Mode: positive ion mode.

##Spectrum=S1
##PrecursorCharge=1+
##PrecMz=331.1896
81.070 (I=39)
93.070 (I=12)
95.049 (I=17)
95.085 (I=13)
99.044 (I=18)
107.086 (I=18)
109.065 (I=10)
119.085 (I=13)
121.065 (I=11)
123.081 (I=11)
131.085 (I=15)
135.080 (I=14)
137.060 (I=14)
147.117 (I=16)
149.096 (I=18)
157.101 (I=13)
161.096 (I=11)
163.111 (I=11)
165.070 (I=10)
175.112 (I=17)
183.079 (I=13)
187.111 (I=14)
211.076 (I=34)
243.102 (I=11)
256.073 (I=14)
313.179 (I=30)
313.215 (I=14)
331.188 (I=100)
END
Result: Composition C20H27O4+; not identified further. RT 274 s.
Peak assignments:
  331.188: precursor
  313.179: C20H25O3+ (loss of H2O)
  243.102: C15H15O3+ (loss of C5H12O)
  187.111: C13H15O+ (loss of C7H12O3)
  183.079: C13H11O+ (loss of C7H16O3)
  175.112: C12H15O+ (loss of C8H12O3)
  165.070: C13H9+ (loss of C7H18O4)
  163.111: C11H15O+ (loss of C9H12O3)
  161.096: C11H13O+ (loss of C9H14O3)
  157.101: C12H13+ (loss of C8H14O4)
  149.096: C10H13O+ (loss of C10H14O3)
  147.117: C11H15+ (loss of C9H12O4)
  137.060: C8H9O2+ (loss of C12H18O2)
  135.080: C9H11O+ (loss of C11H16O3)
  131.085: C10H11+
  123.081: C8H11O+
  121.065: C8H9O+
  119.085: C9H11+
  109.065: C7H9O+
  107.086: C8H11+
  99.044: C5H7O2+
  95.085: C7H11+
  95.049: C6H7O+
  93.070: C7H9+
  81.070: C6H9+

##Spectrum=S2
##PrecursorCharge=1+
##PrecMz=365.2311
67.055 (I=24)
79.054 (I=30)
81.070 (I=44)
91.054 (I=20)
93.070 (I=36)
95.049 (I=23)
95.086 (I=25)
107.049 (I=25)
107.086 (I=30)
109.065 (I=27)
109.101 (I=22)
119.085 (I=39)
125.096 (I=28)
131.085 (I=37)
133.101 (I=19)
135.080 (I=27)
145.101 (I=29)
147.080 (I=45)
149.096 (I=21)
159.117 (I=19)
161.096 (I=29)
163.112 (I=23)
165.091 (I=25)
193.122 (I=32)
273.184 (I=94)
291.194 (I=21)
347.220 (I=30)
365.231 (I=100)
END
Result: Composition C21H33O5+; not identified further. RT 274 s.
Peak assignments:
  365.231: precursor
  347.220: C21H31O4+ (loss of H2O)
  273.184: C18H25O2+ (loss of C3H8O3)
  193.122: C12H17O2+ (loss of C9H16O3)
  165.091: C10H13O2+
  163.112: C11H15O+
  161.096: C11H13O+
  159.117: C12H15+
  149.096: C10H13O+
  147.080: C10H11O+
  145.101: C11H13+
  135.080: C9H11O+
  133.101: C10H13+
  131.085: C10H11+
  125.096: C8H13O+
  119.085: C9H11+
  109.101: C8H13+
  109.065: C7H9O+
  107.086: C8H11+
  107.049: C7H7O+
  95.086: C7H11+
  95.049: C6H7O+
  93.070: C7H9+
  91.054: C7H7+
  81.070: C6H9+
  79.054: C6H7+
  67.055: C5H7+

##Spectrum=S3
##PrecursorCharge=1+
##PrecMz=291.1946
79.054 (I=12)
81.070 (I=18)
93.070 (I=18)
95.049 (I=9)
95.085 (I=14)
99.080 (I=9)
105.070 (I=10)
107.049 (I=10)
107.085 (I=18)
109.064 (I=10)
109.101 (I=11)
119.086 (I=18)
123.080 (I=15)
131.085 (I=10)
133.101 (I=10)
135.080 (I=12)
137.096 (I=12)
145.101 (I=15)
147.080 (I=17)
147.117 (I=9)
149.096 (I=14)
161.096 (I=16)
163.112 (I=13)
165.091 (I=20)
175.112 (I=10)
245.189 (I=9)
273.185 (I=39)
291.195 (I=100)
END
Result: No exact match. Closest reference: FA 18:2;O3 ([M+H-2H2O]+ 293.2111), shifted by -2.0157 (-H2). That gives C18H27O3+. The link is tentative. Co-elutes with S2, which gives this ion as a fragment: possibly formed in the source. RT 275 s.
Peak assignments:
  291.195: precursor
  273.185: C18H25O2+ (loss of H2O)
  245.189: C17H25O+ (loss of CH2O2)
  163.112: C11H15O+ (loss of C7H12O2)
  161.096: C11H13O+ (loss of C7H14O2)
  149.096: C10H13O+ (loss of C8H14O2)
  147.117: C11H15+ (loss of C7H12O3)
  147.080: C10H11O+ (loss of C8H16O2)
  145.101: C11H13+ (loss of C7H14O3)
  137.096: C9H13O+ (loss of C9H14O2)
  135.080: C9H11O+ (loss of C9H16O2)
  133.101: C10H13+ (loss of C8H14O3)
  131.085: C10H11+ (loss of C8H16O3)
  123.080: C8H11O+ (loss of C10H16O2)
  119.086: C9H11+ (loss of C9H16O3)
  109.101: C8H13+ (loss of C10H14O3)
  109.064: C7H9O+ (loss of C11H18O2)
  107.085: C8H11+ (loss of C10H16O3)
  107.049: C7H7O+ (loss of C11H20O2)
  105.070: C8H9+ (loss of C10H18O3)
  95.085: C7H11+ (loss of C11H16O3)
  95.049: C6H7O+ (loss of C12H20O2)
  93.070: C7H9+ (loss of C11H18O3)
  81.070: C6H9+
  79.054: C6H7+

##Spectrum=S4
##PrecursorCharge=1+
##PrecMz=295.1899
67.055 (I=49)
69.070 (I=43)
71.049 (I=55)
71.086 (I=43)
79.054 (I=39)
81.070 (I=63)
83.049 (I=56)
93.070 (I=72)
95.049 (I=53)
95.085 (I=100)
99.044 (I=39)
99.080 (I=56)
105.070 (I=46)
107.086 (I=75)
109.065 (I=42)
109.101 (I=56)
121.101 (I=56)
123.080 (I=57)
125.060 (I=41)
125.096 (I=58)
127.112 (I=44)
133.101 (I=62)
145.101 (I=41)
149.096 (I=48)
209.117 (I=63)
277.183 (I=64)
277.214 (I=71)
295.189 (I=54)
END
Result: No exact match. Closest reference: FA 18:3;O2 ([M+H-H2O]+ 293.2111), shifted by +1.9793 (+O -CH2). That gives C17H27O4+. Treat the relationship as a lead only. RT 275 s.
Peak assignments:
  295.189: precursor
  149.096: C10H13O+ (loss of C7H14O3)
  145.101: C11H13+ (loss of C6H14O4)
  133.101: C10H13+ (loss of C7H14O4)
  125.096: C8H13O+ (loss of C9H14O3)
  125.060: C7H9O2+ (loss of C10H18O2)
  123.080: C8H11O+ (loss of C9H16O3)
  121.101: C9H13+ (loss of C8H14O4)
  109.101: C8H13+ (loss of C9H14O4)
  109.065: C7H9O+ (loss of C10H18O3)
  107.086: C8H11+ (loss of C9H16O4)
  105.070: C8H9+ (loss of C9H18O4)
  99.080: C6H11O+ (loss of C11H16O3)
  99.044: C5H7O2+ (loss of C12H20O2)
  95.085: C7H11+
  95.049: C6H7O+
  93.070: C7H9+
  83.049: C5H7O+
  81.070: C6H9+
  79.054: C6H7+
  71.049: C4H7O+
  69.070: C5H9+
  67.055: C5H7+

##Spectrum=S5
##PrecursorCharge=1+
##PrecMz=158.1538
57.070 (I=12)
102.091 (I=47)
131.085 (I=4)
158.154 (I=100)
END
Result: Likely formula C9H19NO ([M+H]+, ion C9H20NO+). RT 276 s.
Peak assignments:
  158.154: precursor
  102.091: C5H12NO+ (loss of C4H8)
  57.070: C4H9+ (loss of C5H11NO)

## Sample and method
Organism: Homo sapiens
Acquired on: Q Exactive
Study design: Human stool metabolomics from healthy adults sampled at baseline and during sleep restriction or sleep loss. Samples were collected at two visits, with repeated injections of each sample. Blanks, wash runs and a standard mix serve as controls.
Treatment: sleep restriction/sleep loss
Material: stool
Time: visit 2
Method: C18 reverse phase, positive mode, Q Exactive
Extract: ethanol-water (9:1)
Project: ONR Primary - Stool
